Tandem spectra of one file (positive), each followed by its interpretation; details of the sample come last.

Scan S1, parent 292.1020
121.0284,100 C7H5O2+ (loss of C4H13NO6) | 274.0919,62 C11H16NO7+ (loss of H2O) | 167.0340,61 C8H7O4+ (loss of C3H11NO4) | 232.0817,49 C9H14NO6+ (loss of C2H4O2) | 197.0445,45 C9H9O5+ (loss of C2H9NO3) | 179.0340,26 C9H7O4+ (loss of C2H11NO4)
60.0449,25 C2H6NO+ | 292.1022,24 precursor | 112.0393,24 C5H6NO2+ (loss of C6H12O6) | 256.0815,24 C11H14NO6+ (loss of 2 H2O) | 151.0390,23 C8H7O3+ (loss of C3H11NO5) | 196.0604,21 C9H10NO4+ (loss of C2H8O4)
103.0390,21 C4H7O3+ (loss of C7H11NO5) | 70.0655,20 C4H8N+ | 214.0710,18 C9H12NO5+ (loss of C2H6O3) | 95.0492,16 C6H7O+ (loss of C5H11NO7) | 150.0551,16 C8H8NO2+ (loss of C3H10O6) | 154.0499,15 C7H8NO3+ (loss of C4H10O5)
130.0499,15 C5H8NO3+ (loss of C6H10O5) | 166.0499,14 C8H8NO3+ (loss of C3H10O5) | 85.0286,14 C4H5O2+ | 126.0550,12 C6H8NO2+ (loss of C5H10O6)
Call: Ion formula C11H18NO8+; adduct and structure open. Class: Organooxygen compounds. Eluted at 20 s.

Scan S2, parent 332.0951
314.0840,100 C11H17NNaO8+ (loss of H2O) | 332.0950,90 precursor | 175.0452,27 | 272.0739,17 C9H15NNaO7+ (loss of C2H4O2) | 315.0872,14 | 296.0735,13
226.0687,11 C8H13NNaO5+ (loss of C3H6O4) | 143.0314,10 C4H8NaO4+ (loss of C7H11NO5) | 211.0579,9 C8H12NaO5+ (loss of C3H7NO4) | 176.0316,8 | 236.0528,6 | 210.0737,6 C8H13NNaO4+ (loss of C3H6O5)
228.0845,6 C8H15NNaO5+ (loss of C3H4O4) | 252.0833,6 C10H15NNaO5+ (loss of CH4O4) | 205.0561,5 | 176.0467,5 | 244.0792,5 C8H15NNaO6+ (loss of C3H4O3) | 254.0634,4 C9H13NNaO6+ (loss of C2H6O3)
234.0740,4 | 177.0427,4 | 270.0952,4 | 149.0599,3
Call: C11H19NNaO9+; most likely C11H19NO9 as [M+Na]+. No structure assigned. Eluted at 18 s.

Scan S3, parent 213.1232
70.0655,100 C4H8N+ (loss of C6H9NO3) | 213.1232,39 precursor | 116.0706,24 C5H10NO2+ (loss of C5H7NO) | 168.1133,18 | 126.0550,10 C6H8NO2+ (loss of C4H9NO) | 112.0869,9
113.9637,9 | 87.0442,8 C4H7O2+ (loss of C6H10N2O) | 110.0602,5 C6H8NO+ (loss of C4H9NO2) | 71.0688,4 | 72.0810,3 | 128.9509,3
154.0864,3 | 87.0555,3 | 131.9743,3 | 168.0654,3 | 194.0810,2 | 125.1073,2
146.9611,2 | 152.0707,2 | 195.1126,2 | 149.0125,2
Call: C10H17N2O3+; most likely C10H16N2O3 as [M+H]+. No structure assigned. Class: Carboxylic acids and derivatives. Eluted at 23 s.
Candidates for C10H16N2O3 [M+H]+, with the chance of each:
Pro-Pro, O=C(O)C1CCCN1C(=O)C1CCCN1 (0.50)
2-cyclopropyl-2-(pyrrolidine-2-carbonylamino)acetic acid, O=C(NC(C(=O)O)C1CC1)C1CCCN1 (0.03)
something else (0.47)

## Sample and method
Sample origin: Homo sapiens
Mass spectrometer: Q Exactive
Sample: material: feces; extract: ethanol-water (9:1); method: C18 reverse phase, positive ESI, Q Exactive; time: day 3
